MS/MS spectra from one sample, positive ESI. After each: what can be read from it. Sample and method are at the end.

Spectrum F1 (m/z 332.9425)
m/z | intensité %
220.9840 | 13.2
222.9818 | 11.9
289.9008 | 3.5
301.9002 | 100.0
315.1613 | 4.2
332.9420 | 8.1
No confident match or formula. Elutes at 378 s.

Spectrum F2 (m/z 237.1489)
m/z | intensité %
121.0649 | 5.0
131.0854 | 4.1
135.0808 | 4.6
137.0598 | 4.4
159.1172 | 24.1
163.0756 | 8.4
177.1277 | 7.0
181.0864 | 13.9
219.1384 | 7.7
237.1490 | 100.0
The ion is C14H21O3+. Elutes at 399 s.
Peaks:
- 237.1490 precursor
- 219.1384 C14H19O2+ (loss of H2O)
- 181.0864 C10H13O3+ (loss of C4H8)
- 177.1277 C12H17O+ (loss of C2H4O2)
- 163.0756 C10H11O2+ (loss of C4H10O)
- 159.1172 C12H15+ (loss of C2H6O3)
- 137.0598 C8H9O2+ (loss of C6H12O)
- 135.0808 C9H11O+ (loss of C5H10O2)
- 131.0854 C10H11+ (loss of C4H10O3)
- 121.0649 C8H9O+ (loss of C6H12O2)

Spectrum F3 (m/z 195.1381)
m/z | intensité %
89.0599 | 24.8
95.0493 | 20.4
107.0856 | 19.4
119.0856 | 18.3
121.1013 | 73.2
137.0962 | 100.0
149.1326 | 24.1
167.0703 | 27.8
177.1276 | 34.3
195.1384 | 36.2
The ion is C12H19O2+. Elutes at 408 s.
Peaks:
- 195.1384 precursor
- 177.1276 C12H17O+ (loss of H2O)
- 149.1326 C11H17+ (loss of CH2O2)
- 137.0962 C9H13O+ (loss of C3H6O)
- 121.1013 C9H13+ (loss of C3H6O2)
- 119.0856 C9H11+ (loss of C3H8O2)
- 107.0856 C8H11+ (loss of C4H8O2)
- 95.0493 C6H7O+ (loss of C6H12O)

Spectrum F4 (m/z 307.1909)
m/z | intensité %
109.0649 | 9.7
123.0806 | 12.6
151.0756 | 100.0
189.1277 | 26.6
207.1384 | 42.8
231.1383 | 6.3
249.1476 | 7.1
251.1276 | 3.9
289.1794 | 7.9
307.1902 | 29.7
The ion is C18H27O4+. Elutes at 425 s.
Peaks:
- 307.1902 precursor
- 289.1794 C18H25O3+ (loss of H2O)
- 231.1383 C15H19O2+ (loss of C3H8O2)
- 207.1384 C13H19O2+ (loss of C5H8O2)
- 189.1277 C13H17O+ (loss of C5H10O3)
- 151.0756 C9H11O2+ (loss of C9H16O2)
- 123.0806 C8H11O+ (loss of C10H16O3)
- 109.0649 C7H9O+ (loss of C11H18O3)

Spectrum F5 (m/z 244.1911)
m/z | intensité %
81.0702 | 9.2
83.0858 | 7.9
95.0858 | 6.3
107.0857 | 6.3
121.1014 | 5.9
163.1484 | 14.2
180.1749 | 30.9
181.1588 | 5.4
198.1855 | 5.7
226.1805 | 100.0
Likely formula C13H25NO3 ([M+H]+, ion C13H26NO3+). Elutes at 443 s.
Ranked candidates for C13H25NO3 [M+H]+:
- 13-amino-13-oxotridecanoic acid, NC(=O)CCCCCCCCCCCC(=O)O (in silico): 0.21
- something else: 0.79
Peaks:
- 226.1805 C13H24NO2+ (loss of H2O)
- 198.1855 C12H24NO+ (loss of CH2O2)
- 181.1588 C12H21O+ (loss of CH5NO2)
- 180.1749 C12H22N+ (loss of CH2O2 + H2O)
- 163.1484 C12H19+ (loss of CH7NO3)
- 121.1014 C9H13+ (loss of C4H13NO3)
- 107.0857 C8H11+ (loss of C5H15NO3)
- 95.0858 C7H11+ (loss of C6H15NO3)
- 83.0858 C6H11+ (loss of C7H15NO3)
- 81.0702 C6H9+ (loss of C7H17NO3)

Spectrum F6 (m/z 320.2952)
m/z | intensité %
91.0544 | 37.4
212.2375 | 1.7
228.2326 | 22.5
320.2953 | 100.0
The ion is C21H38NO+. Elutes at 466 s.
Ranked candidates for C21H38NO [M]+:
- benzyl-(2-hydroxydodecyl)-dimethylazanium, CCCCCCCCCCC(O)C[N+](C)(C)Cc1ccccc1: 0.18
- benzyl-(12-hydroxydodecyl)-dimethylazanium, C[N+](C)(CCCCCCCCCCCCO)Cc1ccccc1: 0.12
- benzyl-(11-hydroxydodecyl)-dimethylazanium, CC(O)CCCCCCCCCC[N+](C)(C)Cc1ccccc1: 0.05
- something else: 0.65
Peaks:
- 320.2953 precursor
- 228.2326 C14H30NO+ (loss of C7H8)
- 212.2375 C14H30N+ (loss of C7H8O)
- 91.0544 C7H7+

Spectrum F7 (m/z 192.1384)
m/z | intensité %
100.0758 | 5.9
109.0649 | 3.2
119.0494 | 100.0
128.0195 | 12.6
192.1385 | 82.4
The ion is C12H18NO+. Elutes at 467 s.
Peaks:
- 192.1385 precursor
- 119.0494 C8H7O+ (loss of C4H11N)
- 100.0758 C5H10NO+ (loss of C7H8)

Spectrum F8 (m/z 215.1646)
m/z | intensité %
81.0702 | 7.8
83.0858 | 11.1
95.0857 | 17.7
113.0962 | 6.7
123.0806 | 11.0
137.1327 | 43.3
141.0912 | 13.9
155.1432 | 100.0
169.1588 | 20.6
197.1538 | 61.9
Likely formula C12H22O3 ([M+H]+, ion C12H23O3+). Elutes at 469 s.
Peaks:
- 197.1538 C12H21O2+ (loss of H2O)
- 169.1588 C11H21O+ (loss of CH2O2)
- 155.1432 C10H19O+ (loss of C2H4O2)
- 141.0912 C8H13O2+ (loss of C4H10O)
- 137.1327 C10H17+ (loss of C2H6O3)
- 113.0962 C7H13O+ (loss of C5H10O2)
- 95.0857 C7H11+ (loss of C5H12O3)
- 83.0858 C6H11+ (loss of C6H12O3)
- 81.0702 C6H9+ (loss of C6H14O3)

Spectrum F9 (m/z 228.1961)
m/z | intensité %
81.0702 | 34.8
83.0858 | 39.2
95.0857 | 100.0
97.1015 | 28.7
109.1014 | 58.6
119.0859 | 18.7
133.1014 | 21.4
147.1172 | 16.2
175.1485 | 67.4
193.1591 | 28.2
The ion is C13H26NO2+. Likely class: Fatty Acyls. Elutes at 488 s.
Peaks:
- 193.1591 C13H21O+ (loss of H2O + NH3)
- 175.1485 C13H19+ (loss of 2 H2O + NH3)
- 147.1172 C11H15+ (loss of C2H11NO2)
- 133.1014 C10H13+ (loss of C3H13NO2)
- 119.0859 C9H11+ (loss of C4H15NO2)
- 109.1014 C8H13+ (loss of C5H13NO2)
- 97.1015 C7H13+ (loss of C6H13NO2)
- 95.0857 C7H11+ (loss of C6H15NO2)
- 83.0858 C6H11+ (loss of C7H15NO2)
- 81.0702 C6H9+ (loss of C7H17NO2)

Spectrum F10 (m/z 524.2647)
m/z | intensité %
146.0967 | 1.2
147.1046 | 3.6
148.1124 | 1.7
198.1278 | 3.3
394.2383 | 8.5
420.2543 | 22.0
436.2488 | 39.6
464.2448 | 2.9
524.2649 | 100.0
Tentative composition C30H38NO7+. Elutes at 492 s.
Peaks:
- 524.2649 precursor
- 464.2448 C28H34NO5+ (loss of C2H4O2)
- 436.2488 C27H34NO4+ (loss of C3H4O3)
- 420.2543 C27H34NO3+ (loss of C3H4O4)
- 394.2383 C25H32NO3+ (loss of C5H6O4)
- 198.1278 C14H16N+
- 148.1124 C10H14N+

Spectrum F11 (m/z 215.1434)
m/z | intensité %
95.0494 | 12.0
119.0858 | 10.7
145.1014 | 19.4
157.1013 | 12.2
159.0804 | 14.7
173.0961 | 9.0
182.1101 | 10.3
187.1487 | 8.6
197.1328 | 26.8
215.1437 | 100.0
The ion is C15H19O+. Elutes at 499 s.
Peaks:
- 215.1437 precursor
- 197.1328 C15H17+ (loss of H2O)
- 187.1487 C14H19+ (loss of CO)
- 182.1101 C14H14+•
- 173.0961 C12H13O+ (loss of C3H6)
- 159.0804 C11H11O+ (loss of C4H8)
- 157.1013 C12H13+ (loss of C3H6O)
- 145.1014 C11H13+ (loss of C4H6O)
- 119.0858 C9H11+ (loss of C6H8O)
- 95.0494 C6H7O+ (loss of C9H12)

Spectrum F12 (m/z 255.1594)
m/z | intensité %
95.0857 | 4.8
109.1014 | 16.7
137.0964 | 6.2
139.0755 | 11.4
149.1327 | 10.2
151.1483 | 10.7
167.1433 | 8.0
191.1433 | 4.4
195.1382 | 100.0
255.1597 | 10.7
The ion is C14H23O4+. Elutes at 505 s.
Peaks:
- 255.1597 precursor
- 195.1382 C12H19O2+ (loss of C2H4O2)
- 191.1433 C13H19O+ (loss of CH2O2 + H2O)
- 167.1433 C11H19O+ (loss of C3H4O3)
- 151.1483 C11H19+ (loss of C3H4O4)
- 149.1327 C11H17+ (loss of C3H6O4)
- 139.0755 C8H11O2+ (loss of C6H12O2)
- 137.0964 C9H13O+ (loss of C5H10O3)
- 109.1014 C8H13+ (loss of C6H10O4)
- 95.0857 C7H11+ (loss of C7H12O4)

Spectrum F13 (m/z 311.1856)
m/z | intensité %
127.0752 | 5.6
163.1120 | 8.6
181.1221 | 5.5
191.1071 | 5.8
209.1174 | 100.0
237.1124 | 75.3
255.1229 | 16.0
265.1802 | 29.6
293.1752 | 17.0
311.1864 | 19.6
The ion is C17H27O5+. Elutes at 509 s.
Peaks:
- 311.1864 precursor
- 293.1752 C17H25O4+ (loss of H2O)
- 265.1802 C16H25O3+ (loss of CH2O2)
- 255.1229 C13H19O5+ (loss of C4H8)
- 237.1124 C13H17O4+ (loss of C4H10O)
- 209.1174 C12H17O3+ (loss of C5H10O2)
- 191.1071 C12H15O2+ (loss of C5H12O3)
- 181.1221 C11H17O2+ (loss of C6H10O3)
- 163.1120 C11H15O+ (loss of C6H12O4)
- 127.0752 C7H11O2+ (loss of C10H16O3)

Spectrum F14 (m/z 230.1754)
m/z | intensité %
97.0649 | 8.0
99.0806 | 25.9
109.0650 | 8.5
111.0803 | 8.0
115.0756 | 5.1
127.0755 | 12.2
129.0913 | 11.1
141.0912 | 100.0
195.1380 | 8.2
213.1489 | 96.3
Likely formula C12H20O3 ([M+NH4]+, ion C12H24NO3+). Elutes at 513 s.
Peaks:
- 213.1489 C12H21O3+ (loss of NH3)
- 195.1380 C12H19O2+ (loss of H2O + NH3)
- 141.0912 C8H13O2+ (loss of C4H11NO)
- 129.0913 C7H13O2+ (loss of C5H11NO)
- 127.0755 C7H11O2+ (loss of C5H13NO)
- 115.0756 C6H11O2+ (loss of C6H13NO)
- 111.0803 C7H11O+ (loss of C5H13NO2)
- 109.0650 C7H9O+ (loss of C5H15NO2)
- 99.0806 C6H11O+ (loss of C6H13NO2)
- 97.0649 C6H9O+ (loss of C6H15NO2)

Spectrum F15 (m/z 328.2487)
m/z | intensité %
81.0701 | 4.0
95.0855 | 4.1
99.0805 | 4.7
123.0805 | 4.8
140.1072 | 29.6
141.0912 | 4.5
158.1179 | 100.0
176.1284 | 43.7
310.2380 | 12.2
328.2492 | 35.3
C18H33NO4, [M+H]+: CC(C)CC1NC(=O)CCCCCCCC(C)OC(=O)CC1O or an isomer (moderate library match). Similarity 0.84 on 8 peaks. Elutes at 532 s.
Peaks:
- 328.2492 precursor
- 310.2380 C18H32NO3+ (loss of H2O)
- 176.1284 C8H18NO3+ (loss of C10H16O)
- 158.1179 C8H16NO2+ (loss of C10H18O2)
- 140.1072 C8H14NO+ (loss of C10H20O3)
- 123.0805 C8H11O+

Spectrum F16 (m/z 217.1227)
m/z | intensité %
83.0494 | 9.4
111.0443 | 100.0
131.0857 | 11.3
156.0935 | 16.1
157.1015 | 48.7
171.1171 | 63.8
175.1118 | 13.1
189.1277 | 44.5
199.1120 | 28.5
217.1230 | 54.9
The ion is C14H17O2+. Elutes at 536 s.
Peaks:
- 217.1230 precursor
- 199.1120 C14H15O+ (loss of H2O)
- 189.1277 C13H17O+ (loss of CO)
- 175.1118 C12H15O+ (loss of C2H2O)
- 171.1171 C13H15+ (loss of CH2O2)
- 157.1015 C12H13+ (loss of C2H4O2)
- 156.0935 C12H12+•
- 131.0857 C10H11+ (loss of C4H6O2)
- 111.0443 C6H7O2+ (loss of C8H10)
- 83.0494 C5H7O+ (loss of C9H10O)

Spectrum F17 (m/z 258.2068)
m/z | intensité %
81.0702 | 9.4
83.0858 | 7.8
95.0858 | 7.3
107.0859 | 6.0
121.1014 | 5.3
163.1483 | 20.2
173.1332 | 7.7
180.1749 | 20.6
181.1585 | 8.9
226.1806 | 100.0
Likely formula C14H27NO3 ([M+H]+, ion C14H28NO3+). Likely class: Fatty Acyls. Elutes at 548 s.
Ranked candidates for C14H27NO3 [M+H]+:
- COC(=O)CCCCCCCCCCCC(N)=O (in silico): 0.09
- 14-amino-14-oxotetradecanoic acid, NC(=O)CCCCCCCCCCCCC(=O)O (in silico): 0.03
- something else: 0.88
Peaks:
- 226.1806 C13H24NO2+ (loss of CH4O)
- 181.1585 C12H21O+ (loss of C2H7NO2)
- 180.1749 C12H22N+ (loss of C2H6O3)
- 173.1332 C13H17+ (loss of CH11NO3)
- 163.1483 C12H19+ (loss of C2H9NO3)
- 121.1014 C9H13+ (loss of C5H15NO3)
- 107.0859 C8H11+ (loss of C6H17NO3)
- 95.0858 C7H11+ (loss of C7H17NO3)
- 83.0858 C6H11+ (loss of C8H17NO3)
- 81.0702 C6H9+ (loss of C8H19NO3)

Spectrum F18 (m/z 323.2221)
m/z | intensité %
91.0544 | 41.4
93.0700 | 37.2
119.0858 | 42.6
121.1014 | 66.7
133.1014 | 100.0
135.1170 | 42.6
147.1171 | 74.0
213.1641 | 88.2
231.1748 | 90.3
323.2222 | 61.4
The ion is C19H31O4+. Elutes at 548 s.
Peaks:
- 323.2222 precursor
- 231.1748 C16H23O+ (loss of C3H8O3)
- 213.1641 C16H21+ (loss of C3H10O4)
- 147.1171 C11H15+ (loss of C8H16O4)
- 135.1170 C10H15+ (loss of C9H16O4)
- 133.1014 C10H13+ (loss of C9H18O4)
- 121.1014 C9H13+
- 119.0858 C9H11+
- 93.0700 C7H9+
- 91.0544 C7H7+

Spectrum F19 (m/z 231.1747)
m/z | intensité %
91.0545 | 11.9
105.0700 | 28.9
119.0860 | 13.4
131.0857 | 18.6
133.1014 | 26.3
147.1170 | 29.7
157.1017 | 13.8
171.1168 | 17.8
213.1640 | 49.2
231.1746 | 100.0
The ion is C16H23O+. Co-elutes with F18, which gives this ion as a fragment: possibly formed in the source. Elutes at 550 s.
Peaks:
- 231.1746 precursor
- 213.1640 C16H21+ (loss of H2O)
- 171.1168 C13H15+ (loss of C3H8O)
- 157.1017 C12H13+ (loss of C4H10O)
- 147.1170 C11H15+ (loss of C5H8O)
- 133.1014 C10H13+ (loss of C6H10O)
- 131.0857 C10H11+ (loss of C6H12O)
- 119.0860 C9H11+ (loss of C7H12O)
- 105.0700 C8H9+ (loss of C8H14O)
- 91.0545 C7H7+ (loss of C9H16O)

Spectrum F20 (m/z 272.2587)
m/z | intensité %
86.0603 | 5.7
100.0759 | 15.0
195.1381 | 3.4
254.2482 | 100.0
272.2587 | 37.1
Likely formula C16H33NO2 ([M+H]+, ion C16H34NO2+). Elutes at 551 s.
Ranked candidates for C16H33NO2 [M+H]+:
- CCCCCCCCCCCCN1CCOC(O)C1 (in silico): 0.11
- something else: 0.89
Peaks:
- 272.2587 precursor
- 254.2482 C16H32NO+ (loss of H2O)
- 100.0759 C5H10NO+ (loss of C11H24O)
- 86.0603 C4H8NO+ (loss of C12H26O)

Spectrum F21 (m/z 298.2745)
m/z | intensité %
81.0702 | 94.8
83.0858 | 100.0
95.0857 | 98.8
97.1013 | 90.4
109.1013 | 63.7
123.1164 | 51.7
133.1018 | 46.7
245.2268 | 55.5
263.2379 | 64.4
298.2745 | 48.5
The ion is C18H36NO2+. Elutes at 562 s.
Peaks:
- 298.2745 precursor
- 263.2379 C18H31O+ (loss of H2O + NH3)
- 245.2268 C18H29+ (loss of 2 H2O + NH3)
- 133.1018 C10H13+ (loss of C8H23NO2)
- 123.1164 C9H15+ (loss of C9H21NO2)
- 109.1013 C8H13+ (loss of C10H23NO2)
- 97.1013 C7H13+
- 95.0857 C7H11+
- 83.0858 C6H11+
- 81.0702 C6H9+

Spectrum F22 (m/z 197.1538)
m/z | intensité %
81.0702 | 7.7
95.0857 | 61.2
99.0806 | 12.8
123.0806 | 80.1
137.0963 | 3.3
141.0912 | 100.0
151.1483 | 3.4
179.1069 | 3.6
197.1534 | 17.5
The ion is C12H21O2+. Elutes at 567 s.
Peaks:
- 197.1534 precursor
- 141.0912 C8H13O2+ (loss of C4H8)
- 123.0806 C8H11O+ (loss of C4H10O)
- 99.0806 C6H11O+ (loss of C6H10O)
- 95.0857 C7H11+ (loss of C5H10O2)
- 81.0702 C6H9+ (loss of C6H12O2)

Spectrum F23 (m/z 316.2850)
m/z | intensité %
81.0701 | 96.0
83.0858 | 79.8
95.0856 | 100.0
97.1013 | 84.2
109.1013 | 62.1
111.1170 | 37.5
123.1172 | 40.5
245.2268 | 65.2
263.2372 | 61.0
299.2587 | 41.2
The ion is C18H38NO3+. Elutes at 571 s.
Peaks:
- 299.2587 C18H35O3+ (loss of NH3)
- 263.2372 C18H31O+ (loss of 2 H2O + NH3)
- 245.2268 C18H29+ (loss of H9NO3)
- 123.1172 C9H15+ (loss of C9H23NO3)
- 111.1170 C8H15+
- 109.1013 C8H13+
- 97.1013 C7H13+
- 95.0856 C7H11+
- 83.0858 C6H11+
- 81.0701 C6H9+

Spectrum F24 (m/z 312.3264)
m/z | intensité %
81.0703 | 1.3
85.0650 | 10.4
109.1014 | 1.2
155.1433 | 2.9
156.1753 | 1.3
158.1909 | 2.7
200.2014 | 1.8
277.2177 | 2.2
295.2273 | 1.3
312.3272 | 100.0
The ion is C20H42NO+. Elutes at 573 s.
Peaks:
- 312.3272 precursor
- 200.2014 C12H26NO+ (loss of C8H16)
- 158.1909 C10H24N+ (loss of C10H18O)
- 156.1753 C10H22N+ (loss of C10H20O)
- 155.1433 C10H19O+ (loss of C10H23N)
- 109.1014 C8H13+
- 85.0650 C5H9O+
- 81.0703 C6H9+

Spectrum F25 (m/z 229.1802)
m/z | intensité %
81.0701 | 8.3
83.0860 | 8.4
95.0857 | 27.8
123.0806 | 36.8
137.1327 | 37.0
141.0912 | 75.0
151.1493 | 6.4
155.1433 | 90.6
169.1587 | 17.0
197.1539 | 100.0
Likely formula C13H24O3 ([M+H]+, ion C13H25O3+). Elutes at 574 s.
Peaks:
- 197.1539 C12H21O2+ (loss of CH4O)
- 169.1587 C11H21O+ (loss of C2H4O2)
- 155.1433 C10H19O+ (loss of C3H6O2)
- 151.1493 C11H19+ (loss of C2H6O3)
- 141.0912 C8H13O2+ (loss of C5H12O)
- 137.1327 C10H17+ (loss of C3H8O3)
- 123.0806 C8H11O+ (loss of C5H14O2)
- 95.0857 C7H11+ (loss of C6H14O3)
- 83.0860 C6H11+ (loss of C7H14O3)
- 81.0701 C6H9+ (loss of C7H16O3)

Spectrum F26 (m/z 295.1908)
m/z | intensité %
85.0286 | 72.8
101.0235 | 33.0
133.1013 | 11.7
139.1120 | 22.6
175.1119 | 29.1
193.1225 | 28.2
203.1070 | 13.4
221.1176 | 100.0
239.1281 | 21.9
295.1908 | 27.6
Likely formula C17H26O4 ([M+H]+, ion C17H27O4+). Elutes at 577 s.
Peaks:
- 295.1908 precursor
- 239.1281 C13H19O4+ (loss of C4H8)
- 221.1176 C13H17O3+ (loss of C4H10O)
- 193.1225 C12H17O2+ (loss of C5H10O2)
- 175.1119 C12H15O+ (loss of C5H12O3)
- 139.1120 C9H15O+ (loss of C8H12O3)
- 133.1013 C10H13+ (loss of C7H14O4)
- 101.0235 C4H5O3+ (loss of C13H22O)
- 85.0286 C4H5O2+

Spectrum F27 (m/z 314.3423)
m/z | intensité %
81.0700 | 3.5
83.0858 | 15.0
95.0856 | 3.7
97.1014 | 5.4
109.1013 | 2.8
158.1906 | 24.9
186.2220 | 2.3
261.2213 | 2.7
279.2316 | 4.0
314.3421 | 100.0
The ion is C20H44NO+. Elutes at 579 s.
Peaks:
- 314.3421 precursor
- 186.2220 C12H28N+ (loss of C8H16O)
- 158.1906 C10H24N+ (loss of C10H20O)
- 109.1013 C8H13+
- 97.1014 C7H13+
- 95.0856 C7H11+
- 83.0858 C6H11+
- 81.0700 C6H9+

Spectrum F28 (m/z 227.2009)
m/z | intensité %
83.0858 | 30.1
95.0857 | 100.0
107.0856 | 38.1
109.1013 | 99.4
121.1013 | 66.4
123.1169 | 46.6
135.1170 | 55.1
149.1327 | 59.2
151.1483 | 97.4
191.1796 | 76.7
The ion is C14H27O2+. Elutes at 583 s.
Peaks:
- 191.1796 C14H23+ (loss of 2 H2O)
- 151.1483 C11H19+ (loss of C3H8O2)
- 149.1327 C11H17+ (loss of C3H10O2)
- 123.1169 C9H15+ (loss of C5H12O2)
- 121.1013 C9H13+ (loss of C5H14O2)
- 109.1013 C8H13+ (loss of C6H14O2)
- 107.0856 C8H11+ (loss of C6H16O2)
- 95.0857 C7H11+ (loss of C7H16O2)
- 83.0858 C6H11+ (loss of C8H16O2)

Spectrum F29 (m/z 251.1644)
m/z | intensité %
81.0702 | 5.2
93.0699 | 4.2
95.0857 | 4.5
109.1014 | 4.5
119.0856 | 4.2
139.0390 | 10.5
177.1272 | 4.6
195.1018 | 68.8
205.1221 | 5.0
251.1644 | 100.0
The ion is C15H23O3+. Elutes at 585 s.
Peaks:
- 251.1644 precursor
- 205.1221 C13H17O2+ (loss of C2H6O)
- 195.1018 C11H15O3+ (loss of C4H8)
- 177.1272 C12H17O+ (loss of C3H6O2)
- 139.0390 C7H7O3+ (loss of C8H16)
- 119.0856 C9H11+ (loss of C6H12O3)
- 109.1014 C8H13+ (loss of C7H10O3)
- 95.0857 C7H11+ (loss of C8H12O3)
- 93.0699 C7H9+ (loss of C8H14O3)
- 81.0702 C6H9+ (loss of C9H14O3)

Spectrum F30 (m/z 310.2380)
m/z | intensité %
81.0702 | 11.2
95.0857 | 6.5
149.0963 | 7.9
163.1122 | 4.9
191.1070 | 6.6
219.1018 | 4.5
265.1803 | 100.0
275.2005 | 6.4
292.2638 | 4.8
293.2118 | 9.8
The ion is C18H32NO3+. Elutes at 586 s.
Peaks:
- 293.2118 C18H29O3+ (loss of NH3)
- 275.2005 C18H27O2+ (loss of H2O + NH3)
- 265.1803 C16H25O3+ (loss of C2H7N)
- 163.1122 C11H15O+ (loss of C7H17NO2)
- 149.0963 C10H13O+ (loss of C8H19NO2)
- 95.0857 C7H11+
- 81.0702 C6H9+

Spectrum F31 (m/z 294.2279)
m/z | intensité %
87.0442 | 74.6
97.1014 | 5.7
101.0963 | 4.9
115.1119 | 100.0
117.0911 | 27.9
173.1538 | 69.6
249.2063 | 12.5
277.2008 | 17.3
Likely formula C14H28O5 ([M+NH4]+, ion C14H32NO5+). Elutes at 588 s.
Ranked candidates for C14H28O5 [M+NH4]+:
- 2-[2-(2-butoxypropoxy)propoxy]propyl formate, CCCCOC(C)COC(C)COC(C)COC=O: 0.09
- CCCCOCC(C)OCC(C)OCC(C)OC=O (in silico): 0.07
- CCCCOCCCOCCCOCCCOC=O (in silico): 0.03
- 2-[2-(2-butan-2-yloxypropoxy)propoxy]propyl formate, CCC(C)OC(C)COC(C)COC(C)COC=O: 0.03
- something else: 0.78
Peaks:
- 277.2008 C14H29O5+ (loss of NH3)
- 249.2063 C13H29O4+ (loss of CH3NO)
- 173.1538 C10H21O2+ (loss of C4H11NO3)
- 117.0911 C6H13O2+ (loss of C8H19NO3)
- 115.1119 C7H15O+ (loss of C7H17NO4)
- 101.0963 C6H13O+ (loss of C8H19NO4)
- 97.1014 C7H13+ (loss of C7H19NO5)
- 87.0442 C4H7O2+

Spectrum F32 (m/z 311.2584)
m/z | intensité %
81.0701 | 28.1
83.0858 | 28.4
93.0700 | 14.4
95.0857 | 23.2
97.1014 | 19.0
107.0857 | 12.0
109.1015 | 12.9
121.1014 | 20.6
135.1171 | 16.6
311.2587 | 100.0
The ion is C19H35O3+. Elutes at 590 s.
Peaks:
- 311.2587 precursor
- 135.1171 C10H15+ (loss of C9H20O3)
- 121.1014 C9H13+ (loss of C10H22O3)
- 109.1015 C8H13+
- 107.0857 C8H11+
- 97.1014 C7H13+
- 95.0857 C7H11+
- 93.0700 C7H9+
- 83.0858 C6H11+
- 81.0701 C6H9+

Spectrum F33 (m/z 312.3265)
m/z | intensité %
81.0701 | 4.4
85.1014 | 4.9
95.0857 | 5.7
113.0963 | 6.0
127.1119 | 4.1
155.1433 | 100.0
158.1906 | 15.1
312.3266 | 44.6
The ion is C20H42NO+. Elutes at 594 s.
Peaks:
- 312.3266 precursor
- 158.1906 C10H24N+ (loss of C10H18O)
- 155.1433 C10H19O+ (loss of C10H23N)
- 127.1119 C8H15O+ (loss of C12H27N)
- 113.0963 C7H13O+ (loss of C13H29N)
- 95.0857 C7H11+
- 85.1014 C6H13+
- 81.0701 C6H9+

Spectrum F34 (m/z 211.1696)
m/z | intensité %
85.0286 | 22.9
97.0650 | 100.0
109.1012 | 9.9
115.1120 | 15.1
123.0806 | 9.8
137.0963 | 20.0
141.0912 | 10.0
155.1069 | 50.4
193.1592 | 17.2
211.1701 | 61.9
The ion is C13H23O2+. Elutes at 595 s.
Peaks:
- 211.1701 precursor
- 193.1592 C13H21O+ (loss of H2O)
- 155.1069 C9H15O2+ (loss of C4H8)
- 141.0912 C8H13O2+ (loss of C5H10)
- 137.0963 C9H13O+ (loss of C4H10O)
- 123.0806 C8H11O+ (loss of C5H12O)
- 115.1120 C7H15O+ (loss of C6H8O)
- 109.1012 C8H13+ (loss of C5H10O2)
- 97.0650 C6H9O+ (loss of C7H14O)
- 85.0286 C4H5O2+ (loss of C9H18)

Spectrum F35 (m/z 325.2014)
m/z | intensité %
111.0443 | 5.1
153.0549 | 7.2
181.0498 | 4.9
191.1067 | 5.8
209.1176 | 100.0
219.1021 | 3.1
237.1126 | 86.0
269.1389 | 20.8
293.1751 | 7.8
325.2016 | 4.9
Tentative composition C18H29O5+. Elutes at 606 s.
Peaks:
- 325.2016 precursor
- 293.1751 C17H25O4+ (loss of CH4O)
- 269.1389 C14H21O5+ (loss of C4H8)
- 237.1126 C13H17O4+ (loss of C5H12O)
- 209.1176 C12H17O3+ (loss of C6H12O2)
- 191.1067 C12H15O2+ (loss of C6H14O3)
- 181.0498 C9H9O4+ (loss of C9H20O)
- 153.0549 C8H9O3+ (loss of C10H20O2)
- 111.0443 C6H7O2+

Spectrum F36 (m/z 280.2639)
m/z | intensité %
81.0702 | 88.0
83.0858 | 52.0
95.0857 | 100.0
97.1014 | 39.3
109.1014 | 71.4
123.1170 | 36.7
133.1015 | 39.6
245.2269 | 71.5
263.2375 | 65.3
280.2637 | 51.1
The ion is C18H34NO+. Elutes at 608 s.
Peaks:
- 280.2637 precursor
- 263.2375 C18H31O+ (loss of NH3)
- 245.2269 C18H29+ (loss of H2O + NH3)
- 133.1015 C10H13+ (loss of C8H21NO)
- 123.1170 C9H15+ (loss of C9H19NO)
- 109.1014 C8H13+ (loss of C10H21NO)
- 97.1014 C7H13+ (loss of C11H21NO)
- 95.0857 C7H11+ (loss of C11H23NO)
- 83.0858 C6H11+ (loss of C12H23NO)
- 81.0702 C6H9+ (loss of C12H25NO)

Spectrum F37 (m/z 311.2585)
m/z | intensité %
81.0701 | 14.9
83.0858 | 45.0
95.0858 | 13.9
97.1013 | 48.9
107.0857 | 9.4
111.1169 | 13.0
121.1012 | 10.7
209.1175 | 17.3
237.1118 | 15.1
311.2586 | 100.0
The ion is C19H35O3+. Likely class: Glycerolipids. Elutes at 610 s.
Peaks:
- 311.2586 precursor
- 121.1012 C9H13+ (loss of C10H22O3)
- 111.1169 C8H15+
- 107.0857 C8H11+
- 97.1013 C7H13+
- 95.0858 C7H11+
- 83.0858 C6H11+
- 81.0701 C6H9+

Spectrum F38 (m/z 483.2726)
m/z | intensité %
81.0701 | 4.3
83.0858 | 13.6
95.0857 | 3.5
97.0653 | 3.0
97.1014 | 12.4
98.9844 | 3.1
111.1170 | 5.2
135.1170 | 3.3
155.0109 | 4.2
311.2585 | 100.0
Likely formula C22H43O9P ([M+H]+, ion C22H44O9P+). Elutes at 612 s.
Peaks:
- 311.2585 C19H35O3+ (loss of C3H9O6P)
- 155.0109 C3H8O5P+
- 111.1170 C8H15+
- 97.1014 C7H13+
- 83.0858 C6H11+
- 81.0701 C6H9+

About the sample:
Source given for the study: environmental samples
Acquired on: Q Exactive
Preparation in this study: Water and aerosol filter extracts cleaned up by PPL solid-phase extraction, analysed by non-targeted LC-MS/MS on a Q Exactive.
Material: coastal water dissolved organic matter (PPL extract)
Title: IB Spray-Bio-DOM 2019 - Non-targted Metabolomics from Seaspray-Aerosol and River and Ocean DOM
